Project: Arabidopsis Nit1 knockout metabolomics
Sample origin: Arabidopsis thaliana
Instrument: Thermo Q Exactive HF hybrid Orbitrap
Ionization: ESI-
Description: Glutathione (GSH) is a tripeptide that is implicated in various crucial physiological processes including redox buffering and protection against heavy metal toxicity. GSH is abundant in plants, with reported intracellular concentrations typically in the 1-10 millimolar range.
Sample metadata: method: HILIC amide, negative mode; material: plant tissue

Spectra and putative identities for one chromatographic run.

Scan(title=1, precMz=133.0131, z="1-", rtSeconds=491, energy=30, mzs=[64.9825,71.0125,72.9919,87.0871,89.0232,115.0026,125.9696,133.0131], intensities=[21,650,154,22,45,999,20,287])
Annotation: The ion is C4H5O5-. Class: Hydroxy acids and derivatives.
Peak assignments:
71.0125 C3H3O2- loss of CH2O3
72.9919 C2HO3- loss of C2H4O2
89.0232 C3H5O3- loss of CO2
115.0026 C4H3O4- loss of H2O
133.0131 C4H5O5- (precursor)

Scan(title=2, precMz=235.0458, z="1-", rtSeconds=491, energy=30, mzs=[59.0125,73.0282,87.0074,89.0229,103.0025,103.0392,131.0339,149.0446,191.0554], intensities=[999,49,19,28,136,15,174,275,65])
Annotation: Likely formula C8H12O8 ([M-H]-, ion C8H11O8-).
Peak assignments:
59.0125 C2H3O2-
73.0282 C3H5O2-
103.0025 C3H3O4-
131.0339 C5H7O4-
149.0446 C5H9O5- loss of C3H2O3
191.0554 C7H11O6- loss of CO2

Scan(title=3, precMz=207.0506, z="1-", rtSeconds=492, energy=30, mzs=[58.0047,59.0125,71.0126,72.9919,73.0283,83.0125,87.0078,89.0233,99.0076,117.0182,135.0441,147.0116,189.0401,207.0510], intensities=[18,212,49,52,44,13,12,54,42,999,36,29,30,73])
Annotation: The ion is C7H11O7-.
Peak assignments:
59.0125 C2H3O2-
71.0126 C3H3O2-
72.9919 C2HO3-
73.0283 C3H5O2-
89.0233 C3H5O3-
99.0076 C4H3O3-
117.0182 C4H5O4- loss of C3H6O3
207.0510 C7H11O7- (precursor)

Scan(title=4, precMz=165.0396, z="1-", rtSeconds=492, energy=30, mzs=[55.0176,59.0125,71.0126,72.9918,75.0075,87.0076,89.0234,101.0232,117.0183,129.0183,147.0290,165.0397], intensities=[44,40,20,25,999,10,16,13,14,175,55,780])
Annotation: The ion is C5H9O6-. Class: Organooxygen compounds.
Peak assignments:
55.0176 C3H3O-
75.0075 C2H3O3- loss of C3H6O3
129.0183 C5H5O4- loss of 2 H2O
147.0290 C5H7O5- loss of H2O
165.0397 C5H9O6- (precursor)

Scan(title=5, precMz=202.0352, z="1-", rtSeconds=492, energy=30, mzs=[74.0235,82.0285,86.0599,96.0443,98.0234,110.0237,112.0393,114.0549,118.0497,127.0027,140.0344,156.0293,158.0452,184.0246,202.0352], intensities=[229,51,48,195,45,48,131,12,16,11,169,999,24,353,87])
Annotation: The ion is C7H8NO6-. Class: Carboxylic acids and derivatives.
Peak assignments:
74.0235 C2H4NO2-
82.0285 C4H4NO-
86.0599 C4H8NO-
96.0443 C5H6NO-
98.0234 C4H4NO2-
110.0237 C5H4NO2- loss of C2H4O4
112.0393 C5H6NO2- loss of C2H2O4
140.0344 C6H6NO3- loss of CH2O3
156.0293 C6H6NO4- loss of CH2O2
184.0246 C7H6NO5- loss of H2O
202.0352 C7H8NO6- (precursor)

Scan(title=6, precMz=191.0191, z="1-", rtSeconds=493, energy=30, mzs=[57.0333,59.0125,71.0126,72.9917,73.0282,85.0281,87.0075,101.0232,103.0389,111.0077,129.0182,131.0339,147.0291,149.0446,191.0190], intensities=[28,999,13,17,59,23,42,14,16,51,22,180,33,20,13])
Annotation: Likely formula C6H8O7 ([M-H]-, ion C6H7O7-).
Structure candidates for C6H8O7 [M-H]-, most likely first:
Citric acid, O=C(O)CC(O)(CC(=O)O)C(=O)O (0.42)
Isocitric acid, O=C(O)CC(C(=O)O)C(O)C(=O)O (0.08)
2,3,4,5-tetrahydroxy-6-oxohex-2-enoic acid, O=CC(O)C(O)C(O)=C(O)C(=O)O (0.07)
not listed (0.43)
Peak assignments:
59.0125 C2H3O2-
73.0282 C3H5O2-
87.0075 C3H3O3-
111.0077 C5H3O3- loss of CH4O4
191.0190 C6H7O7- (precursor)

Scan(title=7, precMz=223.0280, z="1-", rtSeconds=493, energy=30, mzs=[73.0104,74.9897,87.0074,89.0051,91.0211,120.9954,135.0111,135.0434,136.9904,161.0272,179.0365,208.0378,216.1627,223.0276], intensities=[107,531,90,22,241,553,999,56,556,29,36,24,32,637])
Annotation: Likely formula C7H12O6S ([M-H]-, ion C7H11O6S-).
Structure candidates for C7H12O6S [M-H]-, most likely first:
O=C(O)C(O)CCSCC(O)C(=O)O (in silico) (0.16)
CC(O)(CSCC(O)C(=O)O)C(=O)O (in silico) (0.03)
not listed (0.81)
Peak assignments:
73.0104 C3H5S-
74.9897 C2H3OS-
87.0074 C3H3O3-
91.0211 C3H7OS-
120.9954 C3H5O3S-
135.0111 C4H7O3S- loss of C3H4O3
136.9904 C3H5O4S- loss of C4H6O2
223.0276 C7H11O6S- (precursor)

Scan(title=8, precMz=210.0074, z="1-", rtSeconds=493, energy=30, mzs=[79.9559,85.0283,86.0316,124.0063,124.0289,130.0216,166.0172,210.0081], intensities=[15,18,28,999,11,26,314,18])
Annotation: Likely formula C5H9NO6S ([M-H]-, ion C5H8NO6S-).
Structure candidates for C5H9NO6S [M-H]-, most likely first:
O=C(O)CC(=O)NCCS(=O)(=O)O (in silico) (0.23)
not listed (0.77)
Peak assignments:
124.0063 C2H6NO3S- loss of C3H2O3
166.0172 C4H8NO4S- loss of CO2
210.0081 C5H8NO6S- (precursor)

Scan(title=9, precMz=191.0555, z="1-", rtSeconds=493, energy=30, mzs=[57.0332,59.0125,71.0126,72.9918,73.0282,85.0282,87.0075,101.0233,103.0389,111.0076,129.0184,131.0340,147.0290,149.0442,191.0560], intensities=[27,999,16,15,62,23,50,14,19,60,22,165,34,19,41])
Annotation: The ion is C7H11O6-.
Peak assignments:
59.0125 C2H3O2-
73.0282 C3H5O2-
87.0075 C3H3O3-
111.0076 C5H3O3- loss of C2H8O3
131.0340 C5H7O4- loss of C2H4O2
191.0560 C7H11O6- (precursor)

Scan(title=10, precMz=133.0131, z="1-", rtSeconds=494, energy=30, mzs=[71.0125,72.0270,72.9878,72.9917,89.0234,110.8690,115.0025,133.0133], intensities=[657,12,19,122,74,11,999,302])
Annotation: The ion is C4H5O5-.
Peak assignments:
71.0125 C3H3O2- loss of CH2O3
72.9917 C2HO3- loss of C2H4O2
89.0234 C3H5O3- loss of CO2
115.0025 C4H3O4- loss of H2O
133.0133 C4H5O5- (precursor)

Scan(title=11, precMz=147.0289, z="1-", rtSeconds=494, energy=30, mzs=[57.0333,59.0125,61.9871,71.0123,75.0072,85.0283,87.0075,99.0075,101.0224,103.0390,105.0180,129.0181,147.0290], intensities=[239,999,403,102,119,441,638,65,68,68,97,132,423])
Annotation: The ion is C5H7O5-.
Peak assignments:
57.0333 C3H5O- loss of C2H2O4
59.0125 C2H3O2- loss of C3H4O3
71.0123 C3H3O2- loss of C2H4O3
75.0072 C2H3O3- loss of C3H4O2
85.0283 C4H5O2- loss of CH2O3
87.0075 C3H3O3- loss of C2H4O2
99.0075 C4H3O3- loss of CH4O2
101.0224 C4H5O3- loss of CH2O2
103.0390 C4H7O3- loss of CO2
105.0180 C3H5O4- loss of C2H2O
129.0181 C5H5O4- loss of H2O
147.0290 C5H7O5- (precursor)

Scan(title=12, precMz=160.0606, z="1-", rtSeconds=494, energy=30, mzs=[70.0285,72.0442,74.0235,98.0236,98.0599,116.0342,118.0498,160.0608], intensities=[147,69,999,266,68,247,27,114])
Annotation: C6H11NO4, [M-H]-, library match (level 2). SMILES CC(O)=NC(C(=O)O)C(C)O.
Peak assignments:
70.0285 C3H4NO- loss of C3H6O3
72.0442 C3H6NO- loss of C3H4O3
74.0235 C2H4NO2- glycinate
98.0236 C4H4NO2- loss of C2H6O2
116.0342 C4H6NO3- loss of C2H4O
118.0498 C4H8NO3- loss of C2H2O
160.0608 C6H10NO4- (precursor)

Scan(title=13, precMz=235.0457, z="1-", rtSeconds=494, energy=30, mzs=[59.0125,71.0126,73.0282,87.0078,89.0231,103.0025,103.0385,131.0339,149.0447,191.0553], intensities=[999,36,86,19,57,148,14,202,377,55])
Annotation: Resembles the [M-H]- spectrum of 4-[(E)-3-(3,4-dihydroxyphenyl)prop-2-enoyl]oxy-2,3-dihydroxy-2-methylbutanoic acid (CC(O)(C(=O)O)C(O)COC(=O)C=Cc1ccc(O)c(O)c1, m/z 311.0772); the precursor differs by -C6H4. (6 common, 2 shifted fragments) Formula C8H12O8, [M-H]-. Treat the relationship as a lead only.
Peak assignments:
59.0125 C2H3O2-
71.0126 C3H3O2-
73.0282 C3H5O2-
87.0078 C3H3O3-
89.0231 C3H5O3-
103.0025 C3H3O4-
103.0385 C4H7O3-
131.0339 C5H7O4-
149.0447 C5H9O5- loss of C3H2O3

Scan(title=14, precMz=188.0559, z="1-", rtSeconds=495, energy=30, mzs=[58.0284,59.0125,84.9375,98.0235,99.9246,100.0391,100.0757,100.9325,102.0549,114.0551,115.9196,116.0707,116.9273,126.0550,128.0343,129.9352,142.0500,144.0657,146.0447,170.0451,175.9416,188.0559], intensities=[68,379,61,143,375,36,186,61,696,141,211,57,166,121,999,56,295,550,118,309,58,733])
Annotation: Tentative: N-acetyl-dl-glutamic acid (C7H11NO5, [M-H]-), CC(=O)NC(CCC(=O)O)C(=O)O, or a close isomer. (Organic acids and derivatives > Carboxylic acids and derivatives).
Peak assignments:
58.0284 C2H4NO-
59.0125 C2H3O2-
100.0391 C4H6NO2- loss of C3H4O3
100.0757 C5H10NO- loss of C2O4
102.0549 C4H8NO2- loss of C3H2O3
126.0550 C6H8NO2- loss of CH2O3
128.0343 C5H6NO3- loss of C2H4O2
144.0657 C6H10NO3- loss of CO2
146.0447 C5H8NO4- loss of C2H2O
170.0451 C7H8NO4- loss of H2O
188.0559 C7H10NO5- (precursor)

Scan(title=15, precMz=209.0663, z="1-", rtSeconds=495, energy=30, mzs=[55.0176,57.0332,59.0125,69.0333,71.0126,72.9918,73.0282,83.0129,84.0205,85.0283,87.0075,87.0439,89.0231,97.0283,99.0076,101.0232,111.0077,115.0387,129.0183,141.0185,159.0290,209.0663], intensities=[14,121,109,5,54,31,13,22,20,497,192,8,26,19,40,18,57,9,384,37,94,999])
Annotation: Likely formula C7H14O7 ([M-H]-, ion C7H13O7-).
Structure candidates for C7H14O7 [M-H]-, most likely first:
2,4,5,6-tetrahydroxy-3-methoxyhexanoic acid, COC(C(O)C(=O)O)C(O)C(O)CO (in silico) (0.12)
COC(CO)C(O)C(O)C(O)C(=O)O (in silico) (0.03)
not listed (0.85)
Peak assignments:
57.0332 C3H5O-
59.0125 C2H3O2-
71.0126 C3H3O2-
72.9918 C2HO3-
83.0129 C4H3O2-
85.0283 C4H5O2-
87.0075 C3H3O3-
89.0231 C3H5O3-
99.0076 C4H3O3-
111.0077 C5H3O3- loss of C2H10O4
129.0183 C5H5O4- loss of C2H8O3
141.0185 C6H5O4- loss of CH8O3
159.0290 C6H7O5- loss of CH6O2
209.0663 C7H13O7- (precursor)

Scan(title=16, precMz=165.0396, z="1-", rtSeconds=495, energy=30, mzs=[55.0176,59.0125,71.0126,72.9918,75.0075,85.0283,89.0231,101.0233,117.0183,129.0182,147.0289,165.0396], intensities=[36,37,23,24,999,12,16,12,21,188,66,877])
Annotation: The ion is C5H9O6-. Class: Organooxygen compounds.
Peak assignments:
75.0075 C2H3O3- loss of C3H6O3
129.0182 C5H5O4- loss of 2 H2O
147.0289 C5H7O5- loss of H2O
165.0396 C5H9O6- (precursor)

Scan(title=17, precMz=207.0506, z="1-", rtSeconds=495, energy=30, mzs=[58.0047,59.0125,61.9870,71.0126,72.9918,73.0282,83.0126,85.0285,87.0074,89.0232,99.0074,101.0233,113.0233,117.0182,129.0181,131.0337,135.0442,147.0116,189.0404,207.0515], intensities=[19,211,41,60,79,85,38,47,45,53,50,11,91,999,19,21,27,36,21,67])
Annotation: The ion is C7H11O7-.
Peak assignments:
59.0125 C2H3O2-
71.0126 C3H3O2-
72.9918 C2HO3-
73.0282 C3H5O2-
85.0285 C4H5O2-
87.0074 C3H3O3-
89.0232 C3H5O3-
99.0074 C4H3O3-
113.0233 C5H5O3- loss of C2H6O4
117.0182 C4H5O4- loss of C3H6O3
207.0515 C7H11O7- (precursor)

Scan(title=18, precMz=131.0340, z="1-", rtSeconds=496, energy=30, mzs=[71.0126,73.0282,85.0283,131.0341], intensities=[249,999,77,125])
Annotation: The ion is C5H7O4-.
Peak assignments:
71.0126 C3H3O2- loss of C2H4O2
73.0282 C3H5O2- loss of C2H2O2
85.0283 C4H5O2- loss of CH2O2
131.0341 C5H7O4- (precursor)

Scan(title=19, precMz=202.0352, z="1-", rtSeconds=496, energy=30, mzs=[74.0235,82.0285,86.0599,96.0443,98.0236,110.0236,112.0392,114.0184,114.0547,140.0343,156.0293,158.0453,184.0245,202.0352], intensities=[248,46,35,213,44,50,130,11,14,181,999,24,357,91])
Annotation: The ion is C7H8NO6-. Class: Carboxylic acids and derivatives.
Peak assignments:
74.0235 C2H4NO2-
82.0285 C4H4NO-
96.0443 C5H6NO-
98.0236 C4H4NO2-
110.0236 C5H4NO2- loss of C2H4O4
112.0392 C5H6NO2- loss of C2H2O4
140.0343 C6H6NO3- loss of CH2O3
156.0293 C6H6NO4- loss of CH2O2
184.0245 C7H6NO5- loss of H2O
202.0352 C7H8NO6- (precursor)

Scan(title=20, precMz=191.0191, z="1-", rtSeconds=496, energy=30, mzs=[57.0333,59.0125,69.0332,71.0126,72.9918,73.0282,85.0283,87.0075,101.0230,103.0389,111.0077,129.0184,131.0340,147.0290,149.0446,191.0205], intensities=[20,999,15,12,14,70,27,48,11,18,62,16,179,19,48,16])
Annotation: Likely formula C6H8O7 ([M-H]-, ion C6H7O7-).
Structure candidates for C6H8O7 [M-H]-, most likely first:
Citric acid, O=C(O)CC(O)(CC(=O)O)C(=O)O (0.42)
Isocitric acid, O=C(O)CC(C(=O)O)C(O)C(=O)O (0.08)
2,3,4,5-tetrahydroxy-6-oxohex-2-enoic acid, O=CC(O)C(O)C(O)=C(O)C(=O)O (0.07)
not listed (0.43)
Peak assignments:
59.0125 C2H3O2-
73.0282 C3H5O2-
87.0075 C3H3O3-
111.0077 C5H3O3- loss of CH4O4

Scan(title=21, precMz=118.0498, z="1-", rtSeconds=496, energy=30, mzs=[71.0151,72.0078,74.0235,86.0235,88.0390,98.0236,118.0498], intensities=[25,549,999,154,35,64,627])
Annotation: Likely formula C4H9NO3 ([M-H]-, ion C4H8NO3-).
Structure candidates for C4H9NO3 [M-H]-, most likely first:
threonine, CC(O)C(N)C(=O)O (0.25)
2,3-dihydroxybutanamide, CC(O)C(O)C(N)=O (0.16)
O-methylserine, COCC(N)C(=O)O (0.09)
not listed (0.50)
Peak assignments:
72.0078 C2H2NO2- loss of C2H6O
74.0235 C2H4NO2- loss of C2H4O
86.0235 C3H4NO2- loss of CH4O
118.0498 C4H8NO3- (precursor)

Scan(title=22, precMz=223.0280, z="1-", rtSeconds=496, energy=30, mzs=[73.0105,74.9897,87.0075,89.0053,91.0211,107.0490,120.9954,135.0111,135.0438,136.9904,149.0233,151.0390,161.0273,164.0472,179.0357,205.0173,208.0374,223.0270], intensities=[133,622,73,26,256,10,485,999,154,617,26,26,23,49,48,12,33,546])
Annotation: Likely formula C7H12O6S ([M-H]-, ion C7H11O6S-).
Structure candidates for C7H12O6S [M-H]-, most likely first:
O=C(O)C(O)CCSCC(O)C(=O)O (in silico) (0.16)
CC(O)(CSCC(O)C(=O)O)C(=O)O (in silico) (0.03)
not listed (0.81)
Peak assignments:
73.0105 C3H5S-
74.9897 C2H3OS-
87.0075 C3H3O3-
91.0211 C3H7OS-
120.9954 C3H5O3S-
135.0111 C4H7O3S- loss of C3H4O3
136.9904 C3H5O4S- loss of C4H6O2
179.0357 C6H11O4S- loss of CO2
223.0270 C7H11O6S- (precursor)

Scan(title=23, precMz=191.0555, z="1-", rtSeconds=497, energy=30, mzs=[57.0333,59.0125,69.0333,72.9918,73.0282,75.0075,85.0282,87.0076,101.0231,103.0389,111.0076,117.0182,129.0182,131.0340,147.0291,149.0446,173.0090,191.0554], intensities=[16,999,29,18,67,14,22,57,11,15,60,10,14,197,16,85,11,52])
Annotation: The ion is C7H11O6-.
Peak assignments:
59.0125 C2H3O2-
73.0282 C3H5O2-
87.0076 C3H3O3-
111.0076 C5H3O3- loss of C2H8O3
131.0340 C5H7O4- loss of C2H4O2
149.0446 C5H9O5- loss of C2H2O
191.0554 C7H11O6- (precursor)

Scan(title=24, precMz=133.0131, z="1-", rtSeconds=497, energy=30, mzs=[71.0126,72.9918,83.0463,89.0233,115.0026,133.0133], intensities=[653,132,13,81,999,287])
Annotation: The ion is C4H5O5-.
Peak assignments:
71.0126 C3H3O2- loss of CH2O3
72.9918 C2HO3- loss of C2H4O2
89.0233 C3H5O3- loss of CO2
115.0026 C4H3O4- loss of H2O
133.0133 C4H5O5- (precursor)

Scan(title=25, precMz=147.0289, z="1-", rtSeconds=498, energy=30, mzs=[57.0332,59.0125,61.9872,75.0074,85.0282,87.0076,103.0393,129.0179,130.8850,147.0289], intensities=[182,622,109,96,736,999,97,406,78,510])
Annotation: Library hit: Citramalic acid; C5H8O5; [M-H]-; CC(O)(CC(=O)O)C(=O)O. Class: Lipids and lipid-like molecules > Fatty Acyls.
Peak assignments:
57.0332 C3H5O- loss of C2H2O4
59.0125 C2H3O2- acetate or sugar cross-ring ion
85.0282 C4H5O2- loss of CH2O3
87.0076 C3H3O3- loss of C2H4O2
103.0393 C4H7O3- loss of CO2
129.0179 C5H5O4- loss of H2O
147.0289 C5H7O5- (precursor)
